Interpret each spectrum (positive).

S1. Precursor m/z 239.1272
strong (>30%): 59.0498 [C3H7O+] 105.0336 [C7H5O+] 163.0748 [C10H11O2+ loss of C3H8O2]
medium (5-30%): 67.0547 [C5H7+] 84.0810 85.0290 [C4H5O2+] 91.0546 [C7H7+] 95.0495 [C6H7O+] 103.0392 [C4H7O3+] 103.0755 [C5H11O2+] 149.0226 157.0489 [C7H9O4+ loss of C6H10] 164.0789 192.1382 193.9297
weak (<5%): 111.0442 [C6H7O2+] 174.0542 194.0454
ID: Ion C13H19O4+, likely [M+H]+ of C13H18O4; structure open. Retention time: 2.8 min.
Possible structures for C13H18O4 [M+H]+ (probability): 2-[2-(2-methoxyethoxy)ethoxy]-1-phenylethanone, COCCOCCOCC(=O)c1ccccc1 0.14; 1-(2-hydroxypropoxy)propan-2-yl benzoate, CC(O)COCC(C)OC(=O)c1ccccc1 0.09; other 0.77

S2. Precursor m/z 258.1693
strong (>30%): 85.0288 [C4H5O2+] 104.1072 [C5H14NO+] 258.1695 [precursor]
medium (5-30%): 60.0815 [C3H10N+] 97.0651 [C6H9O+] 128.0704 [C6H10NO2+] 199.0959 [C10H15O4+ loss of C3H9N] 212.0921
weak (<5%): 86.0970 [C5H12N+] 115.0753 [C6H11O2+] 124.9999 184.0732 212.0556
ID: Lipid: CAR 6:1 (C13H23NO4, [M+H]+). Retention time: 2.7 min.

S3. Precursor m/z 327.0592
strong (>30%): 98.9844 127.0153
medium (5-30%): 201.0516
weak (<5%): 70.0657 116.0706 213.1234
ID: No confident match or formula. Retention time: 2.3 min.

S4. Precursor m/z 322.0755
strong (>30%): 84.0448 [C4H6NO+] 194.0444 [C9H8NO4+] 212.0549 [C9H10NO5+]
medium (5-30%): 85.0288 [C4H5O2+] 102.0552 [C4H8NO2+] 130.0497 [C5H8NO3+] 138.0182 [C6H4NO3+] 156.0286 [C6H6NO4+] 166.0497 [C8H8NO3+] 174.0392 [C6H8NO5+] 184.0606 [C8H10NO4+] 213.0577 222.0392 [C10H8NO5+] 240.0497 [C10H10NO6+ loss of CH6O4] 258.0601 [C10H12NO7+ loss of CH2O2 + H2O]
weak (<5%): 113.0603 176.0341 [C9H6NO3+] 195.0485
ID: Ion C11H16NO10+, likely [M+H]+ of C11H15NO10; structure open. Class: Carboxylic acids and derivatives. Retention time: 2.9 min.
Possible structures for C11H15NO10 [M+H]+ (probability): O=C(O)CCC(NC(=O)CC(O)(CC(=O)O)C(=O)O)C(=O)O 0.30; O=C(O)CCC(NC(=O)C(O)(CC(=O)O)CC(=O)O)C(=O)O 0.23; NC(CCC(=O)O)C(=O)OC(CC(=O)O)(CC(=O)O)C(=O)O 0.05; other 0.42

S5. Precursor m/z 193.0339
strong (>30%): 103.0391 [C4H7O3+ loss of C2H2O4] 111.0077 [C5H3O3+ loss of CH6O4] 129.0181 [C5H5O4+ loss of CH2O2 + H2O] 139.0021
medium (5-30%): 59.0498 [C3H7O+] 68.9977 [C3HO2+] 69.0340 [C4H5O+] 87.0445 [C4H7O2+] 101.0237 [C4H5O3+ loss of C2H4O4] 111.0444 113.0598 119.0492 129.0547 139.0387 157.0131 [C6H5O5+ loss of 2 H2O] 157.0492 159.0658 162.0674
ID: Ion C6H9O7+, likely [M+H]+ of C6H8O7; structure open. Retention time: 2.7 min.
Possible structures for C6H8O7 [M+H]+ (probability): Citric acid, O=C(O)CC(O)(CC(=O)O)C(=O)O 0.19; other 0.81

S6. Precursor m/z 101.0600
strong (>30%): 55.0550 [C4H7+ loss of CH2O2] 59.0498 [C3H7O+ loss of C2H2O] 83.0496 [C5H7O+ loss of H2O] 101.0599 [precursor]
medium (5-30%): 53.0392 [C4H5+ loss of CH4O2] 57.0706 [C4H9+ loss of CO2] 74.0605 84.0449 85.0289 [C4H5O2+ loss of CH4]
weak (<5%): 56.9655 58.0658 61.0290 [C2H5O2+ loss of C3H4] 73.0289 [C3H5O2+ loss of C2H4] 74.0969
ID: Ion C5H9O2+, likely [M+H]+ of C5H8O2; structure open. Retention time: 2.9 min.
Possible structures for C5H8O2 [M+H]+ (probability): Acetylacetone, CC(=O)CC(C)=O 0.35; 4-Oxopentanal, CC(=O)CCC=O 0.10; Glutaraldehyde, O=CCCCC=O 0.09; other 0.46

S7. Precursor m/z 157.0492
strong (>30%): 97.0286 [C5H5O2+ loss of C2H4O2] 111.0441 [C6H7O2+ loss of CH2O2] 157.0492 [precursor]
medium (5-30%): 67.0548 [C5H7+ loss of C2H2O4] 69.0341 [C4H5O+ loss of C3H4O3] 69.0704 [C5H9+ loss of C2O4] 70.0656 83.0496 [C5H7O+ loss of C2H2O3] 93.0702 95.0857 97.0650 111.0805 112.0757 121.0284 [C7H5O2+ loss of 2 H2O] 121.1010 139.0386 [C7H7O3+ loss of H2O] 139.0750 139.1115
ID: Ion C7H9O4+, likely [M+H]+ of C7H8O4; structure open. Retention time: 2.6 min.

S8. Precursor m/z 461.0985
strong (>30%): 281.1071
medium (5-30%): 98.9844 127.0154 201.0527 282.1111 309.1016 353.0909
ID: Unknown. Retention time: 2.7 min.

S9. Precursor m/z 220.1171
strong (>30%): 90.0552 [C3H8NO2+] 184.0962 [C9H14NO3+ loss of 2 H2O] 202.1068 [C9H16NO4+ loss of H2O] 220.1173 [precursor]
medium (5-30%): 70.0293 [C3H4NO+] 72.0449 [C3H6NO+] 85.0650 [C5H9O+] 98.0238 [C4H4NO2+] 116.0341 [C4H6NO3+ (*C(=O)NCCC(=O)O)] 124.0754 [C7H10NO+ loss of C2H8O4]
weak (<5%): 67.0546 [C5H7+] 103.0754 [C5H11O2+ (*C(O)C(C)(C)CO)] 113.0595 [C6H9O2+] 142.0861 [C7H12NO2+ loss of C2H6O3] 156.1016 [C8H14NO2+ loss of CH2O2 + H2O] 160.0960 [C7H14NO3+ (*CNC(=O)C(O)C(C)(C)CO)] 166.0856 174.1119 [C8H16NO3+ loss of CH2O2]
ID: Putatively pantothenic acid (C9H17NO5, [M+H]+): CC(C)(CO)C(O)C(=O)NCCC(=O)O. (Organic oxygen compounds / Organooxygen compounds). Retention time: 2.5 min.

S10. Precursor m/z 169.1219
strong (>30%): 81.0703 [C6H9+ loss of C4H8O2] 93.0702 [C7H9+ loss of C3H8O2] 95.0494 [C6H7O+ loss of C4H10O] 95.0858 [C7H11+ loss of C3H6O2] 107.0857 [C8H11+ loss of C2H6O2] 109.0648 [C7H9O+ loss of C3H8O] 109.1012 [C8H13+ loss of C2H4O2] 111.0441 [C6H7O2+ loss of C4H10] 123.0803 [C8H11O+ loss of C2H6O] 123.1167 [C9H15+ loss of CH2O2] 133.1010 [C10H13+ loss of 2 H2O] 141.0545 151.1114 [C10H15O+ loss of H2O]
medium (5-30%): 67.0548 [C5H7+] 105.0701 [C8H9+ loss of C2H8O2] 111.0806 [C7H11O+ loss of C3H6O] 123.0442 169.1219 [precursor]
ID: Composition C10H17O2+; not identified further. Retention time: 2.9 min.

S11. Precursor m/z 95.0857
strong (>30%): 67.0548 [C5H7+ loss of C2H4] 95.0858 [precursor]
medium (5-30%): 55.0548 [C4H7+ loss of C3H4] 65.0390 [C5H5+ loss of C2H6] 93.0701
weak (<5%): 68.0499
ID: Composition C7H11+; not identified further. Retention time: 2.7 min.

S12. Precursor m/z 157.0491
strong (>30%): 97.0286 [C5H5O2+ loss of C2H4O2] 111.0440 [C6H7O2+ loss of CH2O2] 157.0492 [precursor]
medium (5-30%): 67.0548 [C5H7+ loss of C2H2O4] 69.0340 [C4H5O+ loss of C3H4O3] 69.0704 [C5H9+ loss of C2O4] 83.0131 [C4H3O2+ loss of C3H6O2] 83.0495 [C5H7O+ loss of C2H2O3] 93.0701 95.0858 97.0651 111.0804 121.0283 [C7H5O2+ loss of 2 H2O] 139.0386 [C7H7O3+ loss of H2O] 139.0749 139.1114
weak (<5%): 93.0338 [C6H5O+ loss of CH2O2 + H2O] 121.1010
ID: Ion C7H9O4+, likely [M+H]+ of C7H8O4; structure open. Retention time: 2.8 min.

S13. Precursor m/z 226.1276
strong (>30%): 85.0288 [C4H5O2+]
medium (5-30%): 61.0290 [C2H5O2+] 69.0339 [C4H5O+] 81.0340 [C5H5O+] 91.0394 [C3H7O3+] 93.0702 [C7H9+] 95.0858 [C7H11+] 97.0288 [C5H5O2+] 97.0652 [C6H9O+] 109.0285 [C6H5O2+] 116.0708 127.0389 [C6H7O3+ loss of C2H13NO3] 129.1386 141.0910 145.0494 [C6H9O4+ loss of C2H11NO2]
weak (<5%): 87.0444 [C4H7O2+] 95.0494 [C6H7O+] 99.0444 [C5H7O2+]
ID: Composition C8H20NO6+; not identified further. Class: Organooxygen compounds. Retention time: 2.8 min.

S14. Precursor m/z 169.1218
strong (>30%): 81.0703 [C6H9+ loss of C4H8O2] 93.0702 [C7H9+ loss of C3H8O2] 95.0858 [C7H11+ loss of C3H6O2] 107.0856 [C8H11+ loss of C2H6O2] 109.0649 [C7H9O+ loss of C3H8O] 109.1013 [C8H13+ loss of C2H4O2] 111.0441 [C6H7O2+ loss of C4H10] 123.0805 [C8H11O+ loss of C2H6O] 123.1167 [C9H15+ loss of CH2O2] 133.1010 [C10H13+ loss of 2 H2O] 141.0542 151.1113 [C10H15O+ loss of H2O]
medium (5-30%): 91.0546 [C7H7+ loss of C3H10O2] 95.0495 [C6H7O+ loss of C4H10O] 105.0701 [C8H9+ loss of C2H8O2] 111.0804 [C7H11O+ loss of C3H6O] 151.0754 169.1214 [precursor]
ID: Composition C10H17O2+; not identified further. Retention time: 2.7 min.

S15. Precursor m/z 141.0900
strong (>30%): 67.0548 [C5H7+ loss of C3H6O2] 71.0497 [C4H7O+ loss of C4H6O] 81.0703 [C6H9+ loss of C2H4O2] 95.0493 [C6H7O+ loss of C2H6O] 95.0857 [C7H11+ loss of CH2O2] 113.0598 [C6H9O2+ loss of C2H4] 141.0900 [precursor]
medium (5-30%): 55.0547 [C4H7+ loss of C4H6O2] 79.0545 [C6H7+ loss of C2H6O2] 81.0338 [C5H5O+ loss of C3H8O] 83.0494 [C5H7O+ loss of C3H6O] 97.0650 [C6H9O+ loss of C2H4O] 99.0441 [C5H7O2+ loss of C3H6] 99.0805 [C6H11O+ loss of C2H2O] 111.0441 [C6H7O2+ loss of C2H6] 123.0442 123.0805 [C8H11O+ loss of H2O] 123.1169
ID: Ion C8H13O2+, likely [M+H]+ of C8H12O2; structure open. Retention time: 2.9 min.
Possible structures for C8H14O3 [M+H-H2O]+ (probability): 2-Oxooctanoic acid, CCCCCCC(=O)C(=O)O 0.10; 4-keto-n-caprylic acid, CCCCC(=O)CCC(=O)O 0.04; other 0.86

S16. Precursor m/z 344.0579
strong (>30%): 98.9844 127.0153 [C7H4NaO+]
medium (5-30%): 70.0656 [C4H8N+] 86.0968 [C5H12N+] 144.0658 [C6H10NO3+] 144.1018 [C7H14NO2+] 152.0320 [C5H7NNaO3+] 170.0423 [C5H9NNaO4+] 201.0519 [C10H10NaO3+] 215.0159 [C6H8NaO7+]
weak (<5%): 173.0202
ID: Ion C11H15NNaO10+, likely [M+Na]+ of C11H15NO10; structure open. Class: Carboxylic acids and derivatives. Retention time: 2.4 min.
Possible structures for C11H15NO10 [M+Na]+ (probability): NC(CCC(=O)OC(CC(=O)O)(CC(=O)O)C(=O)O)C(=O)O 0.07; NC(CCC(=O)OC(C(=O)O)C(CC(=O)O)C(=O)O)C(=O)O 0.03; O=C(O)CCC(NC(=O)C(O)(CC(=O)O)CC(=O)O)C(=O)O 0.03; O=C(O)CCC(NC(=O)CC(O)(CC(=O)O)C(=O)O)C(=O)O 0.03; other 0.84

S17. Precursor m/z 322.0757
strong (>30%): 84.0448 [C4H6NO+] 194.0444 [C9H8NO4+] 212.0549 [C9H10NO5+]
medium (5-30%): 85.0288 [C4H5O2+] 102.0552 [C4H8NO2+] 130.0497 [C5H8NO3+] 138.0186 [C6H4NO3+] 156.0287 [C6H6NO4+] 166.0497 [C8H8NO3+] 174.0391 [C6H8NO5+] 213.0581 222.0391 [C10H8NO5+] 240.0496 [C10H10NO6+ loss of CH6O4] 258.0603 [C10H12NO7+ loss of CH2O2 + H2O]
weak (<5%): 152.0340 [C7H6NO3+] 184.0604 [C8H10NO4+] 195.0486 276.0701
ID: Ion C11H16NO10+, likely [M+H]+ of C11H15NO10; structure open. Retention time: 2.3 min.
Possible structures for C11H15NO10 [M+H]+ (probability): O=C(O)CCC(NC(=O)CC(O)(CC(=O)O)C(=O)O)C(=O)O 0.30; O=C(O)CCC(NC(=O)C(O)(CC(=O)O)CC(=O)O)C(=O)O 0.23; NC(CCC(=O)O)C(=O)OC(CC(=O)O)(CC(=O)O)C(=O)O 0.05; other 0.42

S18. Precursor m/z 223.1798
strong (>30%): 67.0548 [C5H7+] 95.0494 [C6H7O+] 129.1384 [C7H17N2+ loss of C6H6O] 149.0230
medium (5-30%): 177.0542 223.1799 [precursor]
weak (<5%): 65.0392 96.0527 130.1421 150.0263 166.1222 [C10H16NO+ loss of C3H7N]
ID: Ion C13H23N2O+, likely [M+H]+ of C13H22N2O; structure open. Retention time: 2.6 min.
Possible structures for C13H22N2O [M+H]+ (probability): Nigragillin, CC=CC=CC(=O)N1CC(C)N(C)CC1C 0.28; 1-(2,4,6-trimethylpiperazin-1-yl)hexa-2,4-dien-1-one, CC=CC=CC(=O)N1C(C)CN(C)CC1C 0.10; other 0.62

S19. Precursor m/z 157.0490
strong (>30%): 69.0705 [C5H9+ loss of C2O4] 83.0496 [C5H7O+ loss of C2H2O3] 93.0702 97.0287 [C5H5O2+ loss of C2H4O2] 97.0650 111.0441 [C6H7O2+ loss of CH2O2] 111.0804 121.0283 [C7H5O2+ loss of 2 H2O] 139.0387 [C7H7O3+ loss of H2O] 157.0491 [precursor]
medium (5-30%): 67.0549 [C5H7+ loss of C2H2O4] 70.0657 95.0857 98.0602 121.1010 139.0025 139.0749 139.1111
ID: Best formula C7H8O4 as [M+H]+; not identified further. Retention time: 2.5 min.

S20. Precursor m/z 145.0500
strong (>30%): 69.0340 [C4H5O+ loss of C2H4O3] 69.0704 81.0703 85.0287 [C4H5O2+ loss of C2H4O2] 85.0652 97.0285 [C5H5O2+ loss of CH4O2] 97.0650 98.9843 99.0442 [C5H7O2+ loss of CH2O2] 115.0753 127.0387 [C6H7O3+ loss of H2O] 127.0750
medium (5-30%): 67.0548 [C5H7+ loss of CH2O4] 71.0497 [C4H7O+ loss of C2H2O3] 81.0340 [C5H5O+ loss of CH2O2 + H2O] 100.1122 109.0648 122.0189
ID: Composition C6H9O4+; not identified further. Possibly formed in the source. Retention time: 2.8 min.

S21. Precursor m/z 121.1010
strong (>30%): 93.0702 [C7H9+ loss of C2H4] 105.0700 [C8H9+ loss of CH4]
medium (5-30%): 59.0498 79.0547 [C6H7+ loss of C3H6] 84.9602 91.0546 [C7H7+ loss of C2H6] 95.0495 121.1008 [precursor]
weak (<5%): 65.0391
ID: Composition C9H13+; not identified further. Class: Benzene and substituted derivatives. Retention time: 2.5 min.

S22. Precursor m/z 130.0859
strong (>30%): 84.0812 [C5H10N+ loss of CH2O2] 130.0861 [precursor]
medium (5-30%): 67.0548 [C5H7+ loss of CH5NO2] 84.0448 [C4H6NO+ loss of C2H6O] 85.0289 [C4H5O2+ loss of C2H7N] 85.0651 [C5H9O+ loss of CH3NO] 88.0761 [C4H10NO+ loss of C2H2O]
weak (<5%): 69.0703 71.0496 [C4H7O+ loss of C2H5NO] 73.0652 85.0844 113.0599
ID: Ion C6H12NO2+, likely [M+H]+ of C6H11NO2; structure open. Retention time: 2.7 min.

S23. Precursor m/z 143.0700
strong (>30%): 69.0704 [C5H9+ loss of C2H2O3] 71.0497 [C4H7O+ loss of C3H4O2] 79.0547 [C6H7+ loss of CH2O2 + H2O] 81.0703 [C6H9+ loss of CH2O3] 83.0496 [C5H7O+ loss of C2H4O2] 84.9601 85.0652 [C5H9O+ loss of C2H2O2] 97.0651 [C6H9O+ loss of CH2O2] 97.1014 98.9844 107.0856 125.0233 125.0596 [C7H9O2+ loss of H2O] 125.0960 143.0708 [precursor]
medium (5-30%): 55.0550 [C4H7+ loss of C3H4O3] 69.0341 [C4H5O+ loss of C3H6O2] 83.0860
ID: Composition C7H11O3+; not identified further. Retention time: 2.8 min.

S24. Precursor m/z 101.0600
strong (>30%): 55.0549 [C4H7+ loss of CH2O2] 59.0498 [C3H7O+ loss of C2H2O] 83.0496 [C5H7O+ loss of H2O] 101.0599 [precursor]
medium (5-30%): 73.0290 [C3H5O2+ loss of C2H4] 73.0654 [C4H9O+ loss of CO] 74.0605 84.0447 85.0289 [C4H5O2+ loss of CH4]
weak (<5%): 53.0392 [C4H5+ loss of CH4O2] 55.0184 [C3H3O+ loss of C2H6O] 56.0501 57.0341 [C3H5O+ loss of C2H4O] 57.0706 74.0969 98.9842
ID: Ion C5H9O2+, likely [M+H]+ of C5H8O2; structure open. Retention time: 2.4 min.
Possible structures for C5H8O2 [M+H]+ (probability): Acetylacetone, CC(=O)CC(C)=O 0.35; 4-Oxopentanal, CC(=O)CCC=O 0.10; Glutaraldehyde, O=CCCCC=O 0.09; other 0.46

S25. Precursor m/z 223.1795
strong (>30%): 67.0548 [C5H7+] 95.0494 [C6H7O+] 129.1384 [C7H17N2+ loss of C6H6O] 149.0229
medium (5-30%): 223.1799 [precursor]
weak (<5%): 65.0391 96.0526 130.1420 166.1221 [C10H16NO+ loss of C3H7N] 177.0543
ID: Composition C13H23N2O+; not identified further. Retention time: 2.4 min.

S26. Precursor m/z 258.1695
strong (>30%): 85.0288 [C4H5O2+] 104.1072 [C5H14NO+] 258.1694 [precursor]
medium (5-30%): 60.0813 [C3H10N+] 97.0651 [C6H9O+] 199.0959 [C10H15O4+ loss of C3H9N]
weak (<5%): 115.0753 [C6H11O2+]
ID: [M+H]+ of CAR 6:1, C13H23NO4 (rule-based lipid annotation). The chain is known only by its carbons and double bonds. Retention time: 2.9 min.

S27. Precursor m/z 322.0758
strong (>30%): 84.0448 [C4H6NO+] 194.0443 [C9H8NO4+] 212.0547 [C9H10NO5+]
medium (5-30%): 85.0288 [C4H5O2+] 102.0551 [C4H8NO2+] 130.0497 [C5H8NO3+] 138.0184 [C6H4NO3+] 152.0336 [C7H6NO3+] 156.0287 [C6H6NO4+] 166.0492 [C8H8NO3+] 174.0393 [C6H8NO5+] 176.0337 [C9H6NO3+] 213.0587 222.0386 240.0496 [C10H10NO6+ loss of CH6O4] 258.0594
weak (<5%): 184.0598 [C8H10NO4+] 195.0471
ID: Ion C11H16NO10+, likely [M+H]+ of C11H15NO10; structure open. Class: Carboxylic acids and derivatives. Retention time: 2.7 min.
Possible structures for C11H15NO10 [M+H]+ (probability): O=C(O)CCC(NC(=O)CC(O)(CC(=O)O)C(=O)O)C(=O)O 0.30; O=C(O)CCC(NC(=O)C(O)(CC(=O)O)CC(=O)O)C(=O)O 0.23; NC(CCC(=O)O)C(=O)OC(CC(=O)O)(CC(=O)O)C(=O)O 0.05; other 0.42

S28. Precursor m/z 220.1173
strong (>30%): 90.0553 [C3H8NO2+] 184.0966 [C9H14NO3+ loss of 2 H2O] 202.1070 [C9H16NO4+ loss of H2O] 220.1174 [precursor]
medium (5-30%): 72.0450 [C3H6NO+] 85.0652 [C5H9O+] 95.0493 [C6H7O+] 98.0240 [C4H4NO2+] 116.0342 [C4H6NO3+ (*C(=O)NCCC(=O)O)] 124.0757 [C7H10NO+ loss of C2H8O4] 139.0751 167.0703 174.1124 [C8H16NO3+ loss of CH2O2]
weak (<5%): 70.0293 [C3H4NO+] 113.0600 [C6H9O2+] 142.0862 [C7H12NO2+ loss of C2H6O3] 166.0858 [C9H12NO2+ loss of 3 H2O] 185.0998
ID: Putatively pantothenic acid (C9H17NO5, [M+H]+): CC(C)(CO)C(O)C(=O)NCCC(=O)O. Retention time: 2.7 min.

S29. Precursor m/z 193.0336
strong (>30%): 111.0077 [C5H3O3+ loss of CH6O4] 129.0181 [C5H5O4+ loss of CH2O2 + H2O] 139.0022
medium (5-30%): 59.0498 [C3H7O+] 68.9977 [C3HO2+] 83.0497 87.0445 [C4H7O2+] 111.0436 119.0490 129.0549 139.0391 141.0548 157.0130 [C6H5O5+ loss of 2 H2O] 157.0500 157.0861 162.0678
weak (<5%): 67.0548 175.1478
ID: Ion C6H9O7+, likely [M+H]+ of C6H8O7; structure open. Retention time: 2.4 min.
Possible structures for C6H8O7 [M+H]+ (probability): Citric acid, O=C(O)CC(O)(CC(=O)O)C(=O)O 0.48; 2-(dioxiran-3-ylmethyl)-2-hydroxybutanedioic acid, O=C(O)CC(O)(CC1OO1)C(=O)O 0.06; 2-[(3R)-3,5,5-trihydroxy-2-oxooxolan-3-yl]acetic acid, O=C(O)CC1(O)CC(O)(O)OC1=O 0.03; other 0.43

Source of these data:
Organisms in the study include: Bacteria, Fungi
MS platform: Q Exactive Plus
Study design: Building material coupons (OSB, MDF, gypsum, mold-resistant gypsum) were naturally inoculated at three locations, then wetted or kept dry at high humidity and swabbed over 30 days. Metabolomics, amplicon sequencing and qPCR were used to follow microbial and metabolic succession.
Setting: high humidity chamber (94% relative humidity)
Material: building material coupon swab
Title: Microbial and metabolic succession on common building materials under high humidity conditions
Tags: metabolomics, built environment
MassIVE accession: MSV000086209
